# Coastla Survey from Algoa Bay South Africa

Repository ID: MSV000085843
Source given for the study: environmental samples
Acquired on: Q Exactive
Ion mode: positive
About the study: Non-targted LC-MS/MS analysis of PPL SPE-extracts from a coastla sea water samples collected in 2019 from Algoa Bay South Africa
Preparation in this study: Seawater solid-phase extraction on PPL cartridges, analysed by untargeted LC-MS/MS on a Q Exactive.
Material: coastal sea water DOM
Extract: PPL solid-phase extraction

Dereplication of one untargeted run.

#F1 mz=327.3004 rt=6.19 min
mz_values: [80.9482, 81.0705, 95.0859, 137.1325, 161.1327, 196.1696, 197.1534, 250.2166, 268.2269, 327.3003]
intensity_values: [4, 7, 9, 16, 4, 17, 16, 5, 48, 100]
ann: [null, "C6H9+", "C7H11+", "C10H17+", "C12H17+", "C12H22NO+", "C12H21O2+", "C16H28NO+", "C16H30NO2+", "C19H39N2O2+ (precursor)"]
Call: Ion formula C19H39N2O2+; adduct and structure open. Estimated probability 0.92.

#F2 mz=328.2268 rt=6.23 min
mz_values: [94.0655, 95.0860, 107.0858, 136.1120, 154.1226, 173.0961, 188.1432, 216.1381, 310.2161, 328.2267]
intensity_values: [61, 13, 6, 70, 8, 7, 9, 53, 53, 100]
ann: ["C6H8N+", "C7H11+", "C8H11+", "C9H14N+", "C9H16NO+", "C12H13O+", "C13H18N+", "C14H18NO+", "C21H28NO+", "C21H30NO2+ (precursor)"]
Call: C21H30NO2+; most likely C21H29NO2 as [M+H]+. No structure assigned. Estimated probability 0.86.

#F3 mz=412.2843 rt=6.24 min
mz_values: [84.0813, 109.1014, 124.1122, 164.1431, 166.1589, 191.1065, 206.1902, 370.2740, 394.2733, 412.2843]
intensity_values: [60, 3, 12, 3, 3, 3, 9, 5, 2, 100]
ann: ["C5H10N+", "C8H13+", "C8H14N+", "C11H18N+", "C11H20N+", "C12H15O2+", "C14H24N+", "C24H36NO2+", null, "C26H38NO3+ (precursor)"]
Call: Ion formula C26H38NO3+; adduct and structure open. Estimated probability 1.00.

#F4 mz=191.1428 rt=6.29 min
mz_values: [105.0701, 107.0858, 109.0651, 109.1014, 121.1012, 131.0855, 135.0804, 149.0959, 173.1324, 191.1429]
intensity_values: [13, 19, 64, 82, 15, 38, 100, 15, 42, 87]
ann: ["C8H9+", "C8H11+", "C7H9O+", "C8H13+", "C9H13+", "C10H11+", "C9H11O+", "C10H13O+", "C13H17+", "C13H19O+ (precursor)"]
Call: Ion formula C13H19O+; adduct and structure open. Estimated probability 1.00.

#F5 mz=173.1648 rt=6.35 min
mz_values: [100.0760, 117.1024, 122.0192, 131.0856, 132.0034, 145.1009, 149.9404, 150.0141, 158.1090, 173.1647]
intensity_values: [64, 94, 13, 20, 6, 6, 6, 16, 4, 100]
ann: ["C5H10NO+", "C5H13N2O+", null, null, null, null, null, null, null, "C9H21N2O+ (precursor)"]
Call: C9H21N2O+; most likely C9H20N2O as [M+H]+. No structure assigned. Estimated probability 0.96.

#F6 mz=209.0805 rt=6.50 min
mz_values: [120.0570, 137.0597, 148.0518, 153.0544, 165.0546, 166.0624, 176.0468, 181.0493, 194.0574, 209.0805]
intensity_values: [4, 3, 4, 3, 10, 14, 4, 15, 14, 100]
ann: ["C8H8O+•", "C8H9O2+", "C9H8O2+•", "C8H9O3+", "C9H9O3+", "C9H10O3+•", "C10H8O3+•", "C9H9O4+", "C10H10O4+•", "C11H13O4+ (precursor)"]
Call: Ion formula C11H13O4+; adduct and structure open. Estimated probability 1.00.

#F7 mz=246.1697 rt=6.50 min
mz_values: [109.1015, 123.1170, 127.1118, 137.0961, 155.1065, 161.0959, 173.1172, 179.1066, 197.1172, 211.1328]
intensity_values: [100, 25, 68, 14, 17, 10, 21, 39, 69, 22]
ann: ["C8H13+", "C9H15+", "C8H15O+", "C9H13O+", "C9H15O2+", "C11H13O+", "C9H17O3+", "C11H15O2+", "C11H17O3+", "C12H19O3+"]
Call: Ion formula C12H24NO4+; adduct and structure open. Estimated probability 1.00.

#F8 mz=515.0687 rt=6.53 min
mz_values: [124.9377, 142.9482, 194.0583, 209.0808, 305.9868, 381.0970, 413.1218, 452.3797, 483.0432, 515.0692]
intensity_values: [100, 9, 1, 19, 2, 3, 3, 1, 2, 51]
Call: No annotation.

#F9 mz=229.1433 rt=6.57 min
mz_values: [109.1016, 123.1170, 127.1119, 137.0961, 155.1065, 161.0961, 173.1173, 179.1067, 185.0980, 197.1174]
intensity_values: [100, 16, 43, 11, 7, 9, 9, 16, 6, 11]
ann: ["C8H13+", "C9H15+", "C8H15O+", "C9H13O+", "C9H15O2+", "C11H13O+", "C9H17O3+", "C11H15O2+", null, "C11H17O3+"]
Call: C12H21O4+; most likely C12H20O4 as [M+H]+. No structure assigned. Likely class: Keto acids and derivatives. Estimated probability 0.99.

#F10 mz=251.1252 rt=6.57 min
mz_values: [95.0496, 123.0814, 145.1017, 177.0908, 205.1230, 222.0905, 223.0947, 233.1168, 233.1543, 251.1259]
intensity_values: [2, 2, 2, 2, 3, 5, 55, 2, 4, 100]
ann: [null, null, "C11H13+", null, null, null, "C10H16NaO4+", null, null, "C12H20NaO4+ (precursor)"]
Call: C12H20NaO4+; most likely C12H20O4 as [M+Na]+. No structure assigned. Estimated probability 0.95.

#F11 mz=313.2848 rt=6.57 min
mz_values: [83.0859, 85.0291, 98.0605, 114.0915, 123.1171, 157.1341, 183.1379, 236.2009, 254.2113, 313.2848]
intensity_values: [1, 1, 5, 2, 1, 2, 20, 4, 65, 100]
ann: [null, null, "C5H8NO+", null, null, null, "C11H19O2+", "C15H26NO+", "C15H28NO2+", "C18H37N2O2+ (precursor)"]
Call: Ion formula C18H37N2O2+; adduct and structure open. Estimated probability 0.99.

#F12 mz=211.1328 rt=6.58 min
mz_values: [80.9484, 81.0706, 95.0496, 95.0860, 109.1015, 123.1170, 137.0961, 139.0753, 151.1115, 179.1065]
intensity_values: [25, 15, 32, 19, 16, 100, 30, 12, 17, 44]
ann: [null, "C6H9+", "C6H7O+", "C7H11+", "C8H13+", "C9H15+", "C9H13O+", "C8H11O2+", "C10H15O+", "C11H15O2+"]
Call: Ion formula C12H19O3+; adduct and structure open. Estimated probability 1.00.

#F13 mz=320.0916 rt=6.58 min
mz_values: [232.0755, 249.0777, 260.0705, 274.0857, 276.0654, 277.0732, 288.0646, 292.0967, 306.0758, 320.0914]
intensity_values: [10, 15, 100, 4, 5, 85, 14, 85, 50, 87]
ann: ["C16H10NO+", null, "C17H10NO2+", "C18H12NO2+", "C17H10NO3+", "C17H11NO3+•", null, "C18H14NO3+", "C18H12NO4+", "C19H14NO4+ (precursor)"]
Call: Ion formula C19H14NO4+; adduct and structure open. Estimated probability 1.00.

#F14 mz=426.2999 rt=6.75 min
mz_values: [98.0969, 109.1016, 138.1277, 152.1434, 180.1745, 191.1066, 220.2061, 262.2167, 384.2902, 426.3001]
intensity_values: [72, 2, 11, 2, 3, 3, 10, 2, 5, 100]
ann: ["C6H12N+", null, "C9H16N+", null, "C12H22N+", null, "C15H26N+", null, "C25H38NO2+", "C27H40NO3+ (precursor)"]
Call: C27H40NO3+; most likely C27H39NO3 as [M+H]+. No structure assigned. Estimated probability 0.85.
Ranked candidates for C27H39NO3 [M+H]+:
- 45% Jervine, CC1=C2C(=O)C3C(CC=C4CC(O)CCC43C)C2CCC12OC1CC(C)CNC1C2C
- 55% none of these

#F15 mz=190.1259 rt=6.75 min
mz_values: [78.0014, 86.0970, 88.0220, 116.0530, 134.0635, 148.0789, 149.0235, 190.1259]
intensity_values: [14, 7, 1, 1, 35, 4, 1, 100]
ann: ["CH4NOS+", "C5H12N+", null, null, "C5H12NOS+", "C6H14NOS+", null, "C9H20NOS+ (precursor)"]
Call: C9H20NOS+; most likely C9H19NOS as [M+H]+. No structure assigned. Estimated probability 0.86.

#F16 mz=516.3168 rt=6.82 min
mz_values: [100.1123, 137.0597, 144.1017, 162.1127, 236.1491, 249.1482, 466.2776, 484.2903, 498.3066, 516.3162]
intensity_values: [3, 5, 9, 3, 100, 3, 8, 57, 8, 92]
ann: [null, "C8H9O2+", "C7H14NO2+", null, "C10H22NO5+", null, null, "C25H42NO8+", "C26H44NO8+", "C26H46NO9+ (precursor)"]
Call: Formula C26H45NO9 ([M+H]+), rings plus double bonds: 5. No structure assigned.

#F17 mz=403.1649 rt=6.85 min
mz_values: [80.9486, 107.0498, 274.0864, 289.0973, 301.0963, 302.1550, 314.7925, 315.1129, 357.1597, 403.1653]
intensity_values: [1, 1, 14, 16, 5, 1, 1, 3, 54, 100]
ann: [null, null, "C18H12NO2+", "C18H13N2O2+", null, null, null, "C20H15N2O2+", "C23H21N2O2+", "C24H23N2O4+ (precursor)"]
Call: Best ion formula, uncertain: C24H23N2O4+. Estimated probability 0.66.

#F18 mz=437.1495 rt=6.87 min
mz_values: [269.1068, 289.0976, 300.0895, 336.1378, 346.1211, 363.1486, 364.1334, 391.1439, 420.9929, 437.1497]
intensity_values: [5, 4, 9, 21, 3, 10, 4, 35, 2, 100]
ann: ["C19H13N2+", "C18H13N2O2+", "C19H12N2O2+•", "C24H18NO+", null, "C25H19N2O+", "C25H18NO2+", "C26H19N2O2+", null, "C27H21N2O4+ (precursor)"]
Call: C27H21N2O4+; most likely C27H20N2O4 as [M+H]+. No structure assigned. Estimated probability 0.85.

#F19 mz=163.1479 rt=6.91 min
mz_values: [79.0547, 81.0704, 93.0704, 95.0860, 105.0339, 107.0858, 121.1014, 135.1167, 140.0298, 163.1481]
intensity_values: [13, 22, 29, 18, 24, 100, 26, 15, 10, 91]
ann: ["C6H7+", "C6H9+", "C7H9+", "C7H11+", null, "C8H11+", "C9H13+", "C10H15+", null, "C12H19+ (precursor)"]
Call: Ion formula C12H19+; adduct and structure open. Estimated probability 1.00.

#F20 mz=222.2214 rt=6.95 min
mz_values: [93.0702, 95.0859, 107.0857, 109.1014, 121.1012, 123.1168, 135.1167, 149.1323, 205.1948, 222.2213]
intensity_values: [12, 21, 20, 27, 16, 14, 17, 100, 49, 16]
ann: ["C7H9+", "C7H11+", "C8H11+", "C8H13+", "C9H13+", "C9H15+", "C10H15+", "C11H17+", "C15H25+", "C15H28N+ (precursor)"]
Call: Ion formula C15H28N+; adduct and structure open. Estimated probability 1.00.

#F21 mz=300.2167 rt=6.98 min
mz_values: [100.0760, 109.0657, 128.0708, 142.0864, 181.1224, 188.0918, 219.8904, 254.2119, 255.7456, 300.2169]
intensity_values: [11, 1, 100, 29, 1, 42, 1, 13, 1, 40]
ann: ["C5H10NO+", null, "C6H10NO2+", "C7H12NO2+", null, "C8H14NO4+", null, "C15H28NO2+", null, "C16H30NO4+ (precursor)"]
Call: C16H30NO4+; most likely C16H29NO4 as [M+H]+. No structure assigned. Estimated probability 0.99.
Ranked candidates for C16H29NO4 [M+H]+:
- 22% 4-(2-ethylhexoxy)-4-oxo-2-pyrrolidin-1-ylbutanoic acid, CCCCC(CC)COC(=O)CC(C(=O)O)N1CCCC1
- 8% CCCCC(CC)COC(=O)CCN1CCCC1C(=O)O (in silico)
- 70% none of these

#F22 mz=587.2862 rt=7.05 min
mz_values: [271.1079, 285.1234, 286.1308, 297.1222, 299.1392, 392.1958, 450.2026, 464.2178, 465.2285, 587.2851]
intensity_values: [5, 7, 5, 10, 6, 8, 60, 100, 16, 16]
ann: ["C15H15N2O3+", "C16H17N2O3+", null, null, "C17H19N2O3+", null, "C25H28N3O5+", "C26H30N3O5+", null, "C33H39N4O6+ (precursor)"]
Call: C33H39N4O6+; most likely C33H38N4O6 as [M+H]+. No structure assigned. Estimated probability 0.97.
Ranked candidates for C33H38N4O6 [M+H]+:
- 30% C=CC1=C(C)C(Cc2[nH]c(C=c3[nH]c(=CC4=NC(=O)C(C)C4=CC)c(C)c3CCC(=O)O)c(CCC(=O)O)c2C)NC1=O
- 70% none of these

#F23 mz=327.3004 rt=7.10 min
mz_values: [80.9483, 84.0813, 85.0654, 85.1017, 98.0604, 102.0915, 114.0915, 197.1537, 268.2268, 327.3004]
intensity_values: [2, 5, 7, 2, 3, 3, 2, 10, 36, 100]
ann: [null, "C5H10N+", "C5H9O+", "C6H13+", "C5H8NO+", "C5H12NO+", "C6H12NO+", "C12H21O2+", "C16H30NO2+", "C19H39N2O2+ (precursor)"]
Call: Ion formula C19H39N2O2+; adduct and structure open. Estimated probability 0.98.

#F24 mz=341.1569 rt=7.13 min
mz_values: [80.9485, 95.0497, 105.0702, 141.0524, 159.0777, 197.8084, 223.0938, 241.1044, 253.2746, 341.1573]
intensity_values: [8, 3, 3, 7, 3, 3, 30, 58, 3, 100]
ann: [null, "C6H7O+", "C8H9+", "C5H10NaO3+", "C9H12NaO+", null, "C10H16NaO4+", "C10H18NaO5+", null, "C15H26NaO7+ (precursor)"]
Call: C15H26NaO7+; most likely C15H26O7 as [M+Na]+. No structure assigned. Estimated probability 0.95.

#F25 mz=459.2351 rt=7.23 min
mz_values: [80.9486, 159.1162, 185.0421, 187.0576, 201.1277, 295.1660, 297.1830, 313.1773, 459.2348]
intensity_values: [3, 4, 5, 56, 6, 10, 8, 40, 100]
ann: [null, "C12H15+", "C6H10NaO5+", "C6H12NaO5+", "C14H17O+", null, "C18H26NaO2+", "C18H26NaO3+", "C24H36NaO7+ (precursor)"]
Call: C24H36NaO7+; most likely C24H36O7 as [M+Na]+. No structure assigned. Estimated probability 0.92.

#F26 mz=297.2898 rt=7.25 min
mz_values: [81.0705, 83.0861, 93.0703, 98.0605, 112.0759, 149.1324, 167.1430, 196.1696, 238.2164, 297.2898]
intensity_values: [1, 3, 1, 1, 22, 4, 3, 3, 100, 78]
ann: [null, null, null, null, "C6H10NO+", null, null, null, "C15H28NO+", "C18H37N2O+ (precursor)"]
Call: Ion formula C18H37N2O+; adduct and structure open. Estimated probability 0.99.

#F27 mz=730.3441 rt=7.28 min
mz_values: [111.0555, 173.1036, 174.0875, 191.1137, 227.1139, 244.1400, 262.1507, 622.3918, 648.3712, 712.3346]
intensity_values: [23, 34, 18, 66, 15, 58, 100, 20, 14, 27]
ann: ["C5H7N2O+", "C6H13N4O2+", "C6H12N3O3+", "C6H15N4O3+", "C9H15N4O3+", "C9H18N5O3+", null, "C39H49FN5O+", "C40H47FN5O2+", "C40H47FN5O4S+"]
Call: C40H49FN5O5S+ fits the precursor and fragments; [M+H]+ of C40H48FN5O5S. Structure not assigned.

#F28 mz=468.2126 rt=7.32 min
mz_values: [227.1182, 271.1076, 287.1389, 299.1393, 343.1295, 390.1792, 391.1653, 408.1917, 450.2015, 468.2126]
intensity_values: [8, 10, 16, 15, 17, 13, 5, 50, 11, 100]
ann: ["C14H15N2O+", "C15H15N2O3+", "C16H19N2O3+", "C17H19N2O3+", "C18H19N2O5+", "C20H26N2O6+•", "C23H23N2O4+", "C23H26N3O4+", "C25H28N3O5+", "C25H30N3O6+ (precursor)"]
Call: C25H30N3O6+; most likely C25H29N3O6 as [M+H]+. No structure assigned. Likely class: Tetrapyrroles and derivatives. Estimated probability 0.98.
Ranked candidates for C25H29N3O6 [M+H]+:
- 10% CCC1=C(C)C(=Cc2[nH]c(C=C3NC(=O)C(C)=C3CCC(=O)O)c(CCC(=O)O)c2C)NC1=O (in silico)
- 3% CCC1=C(C)C(=O)NC1=Cc1[nH]c(C=C2NC(=O)C(C)=C2CCC(=O)O)c(CCC(=O)O)c1C (in silico)
- 87% none of these

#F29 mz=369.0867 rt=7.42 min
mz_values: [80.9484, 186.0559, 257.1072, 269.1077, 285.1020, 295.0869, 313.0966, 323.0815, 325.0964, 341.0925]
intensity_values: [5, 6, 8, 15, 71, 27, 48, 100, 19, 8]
ann: [null, null, null, "C19H13N2+", "C19H13N2O+", "C20H11N2O+", "C20H13N2O2+", "C21H11N2O2+", "C21H13N2O2+", "C21H13N2O3+"]
Call: C22H13N2O4+; most likely C22H12N2O4 as [M+H]+. No structure assigned. Estimated probability 0.71.
Ranked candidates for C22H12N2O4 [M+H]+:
- 8% O=C1C(O)=C(c2c[nH]c3ccccc23)C(=O)C(O)=C1c1c[nH]c2ccc#cc12 (in silico)
- 4% O=C1OC2=C(c3c[nH]c4ccccc34)C(=O)OC2=C1c1c[nH]c2ccccc12 (in silico)
- 88% none of these

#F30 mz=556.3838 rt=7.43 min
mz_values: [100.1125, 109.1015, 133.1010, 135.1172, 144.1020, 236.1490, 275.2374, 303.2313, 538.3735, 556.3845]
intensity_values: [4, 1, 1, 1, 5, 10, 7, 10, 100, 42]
ann: ["C6H14N+", null, null, null, "C7H14NO2+", "C10H22NO5+", "C19H31O+", "C20H31O2+", "C30H52NO7+", "C30H54NO8+ (precursor)"]
Call: Best ion formula, uncertain: C30H54NO8+. Estimated probability 0.69.

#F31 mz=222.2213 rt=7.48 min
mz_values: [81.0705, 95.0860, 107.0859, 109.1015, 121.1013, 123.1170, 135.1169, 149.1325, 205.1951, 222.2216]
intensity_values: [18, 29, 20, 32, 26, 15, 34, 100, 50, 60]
ann: ["C6H9+", "C7H11+", "C8H11+", "C8H13+", "C9H13+", "C9H15+", "C10H15+", "C11H17+", "C15H25+", "C15H28N+ (precursor)"]
Call: Ion formula C15H28N+; adduct and structure open. Estimated probability 1.00.

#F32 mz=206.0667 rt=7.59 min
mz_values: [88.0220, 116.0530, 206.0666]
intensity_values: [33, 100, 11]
ann: ["C3H6NS+", "C5H10NS+", "C8H16NOS2+ (precursor)"]
Call: C8H16NOS2+; most likely C8H15NOS2 as [M+H]+. No structure assigned. Estimated probability 0.91.

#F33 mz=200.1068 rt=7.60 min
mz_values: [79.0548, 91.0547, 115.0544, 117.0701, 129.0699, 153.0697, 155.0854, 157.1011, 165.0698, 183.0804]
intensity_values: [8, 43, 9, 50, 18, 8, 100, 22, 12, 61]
ann: ["C6H7+", "C7H7+", "C9H7+", "C9H9+", "C10H9+", "C12H9+", "C12H11+", "C12H13+", "C13H9+", "C13H11O+"]
Call: Ion formula C13H14NO+; adduct and structure open. Estimated probability 1.00.

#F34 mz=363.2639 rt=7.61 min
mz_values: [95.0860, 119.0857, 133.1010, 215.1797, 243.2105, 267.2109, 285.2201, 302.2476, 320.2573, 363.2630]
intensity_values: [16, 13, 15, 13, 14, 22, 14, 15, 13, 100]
ann: ["C7H11+", "C9H11+", "C10H13+", "C16H23+", "C18H27+", "C20H27+", null, "C20H32NO+", null, "C21H35N2O3+ (precursor)"]
Call: Ion formula C21H35N2O3+; adduct and structure open. Likely class: Steroids and steroid derivatives. Estimated probability 0.99.

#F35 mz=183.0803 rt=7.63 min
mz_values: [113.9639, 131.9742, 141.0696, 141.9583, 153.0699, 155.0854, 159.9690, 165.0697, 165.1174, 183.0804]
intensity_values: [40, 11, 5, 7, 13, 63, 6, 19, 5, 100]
ann: [null, null, "C11H9+", null, "C12H9+", "C12H11+", null, "C13H9+", null, "C13H11O+ (precursor)"]
Call: Ion formula C13H11O+; adduct and structure open. Estimated probability 1.00.
Ranked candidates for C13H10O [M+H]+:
- 11% Fluorenol, OC1c2ccccc2-c2ccccc21
- 4% 1,3-dihydrocyclopenta[b]naphthalen-2-one, O=C1Cc2cc3ccccc3cc2C1
- 4% 1H-benzo[h]isochromene, C1=Cc2ccc3ccccc3c2CO1
- 4% 1,3-dihydrophenalen-2-one, O=C1Cc2cccc3cccc(c23)C1
- 77% none of these

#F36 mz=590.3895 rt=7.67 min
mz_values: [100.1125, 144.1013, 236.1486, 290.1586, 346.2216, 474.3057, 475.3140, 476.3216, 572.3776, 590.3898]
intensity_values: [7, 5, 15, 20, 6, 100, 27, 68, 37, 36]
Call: Unknown.

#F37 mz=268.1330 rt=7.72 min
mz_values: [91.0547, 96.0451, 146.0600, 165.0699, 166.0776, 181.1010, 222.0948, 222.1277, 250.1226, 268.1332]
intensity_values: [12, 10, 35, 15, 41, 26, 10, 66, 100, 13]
ann: ["C7H7+", "C5H6NO+", "C9H8NO+", "C13H9+", "C13H10+•", "C14H13+", null, "C16H16N+", "C17H16NO+", "C17H18NO2+ (precursor)"]
Call: C17H18NO2+; most likely C17H17NO2 as [M+H]+. No structure assigned. Estimated probability 0.84.

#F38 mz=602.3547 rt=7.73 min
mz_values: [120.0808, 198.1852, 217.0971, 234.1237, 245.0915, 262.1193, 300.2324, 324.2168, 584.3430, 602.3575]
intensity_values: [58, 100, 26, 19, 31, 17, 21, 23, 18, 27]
ann: ["C8H10N+", "C12H24NO+", "C12H13N2O2+", "C12H16N3O2+", "C13H13N2O3+", "C13H16N3O3+", "C20H30NO+", "C18H30NO4+", "C31H46N5O6+", "C31H48N5O7+ (precursor)"]
Call: Ion formula C31H48N5O7+; adduct and structure open. Estimated probability 0.92.
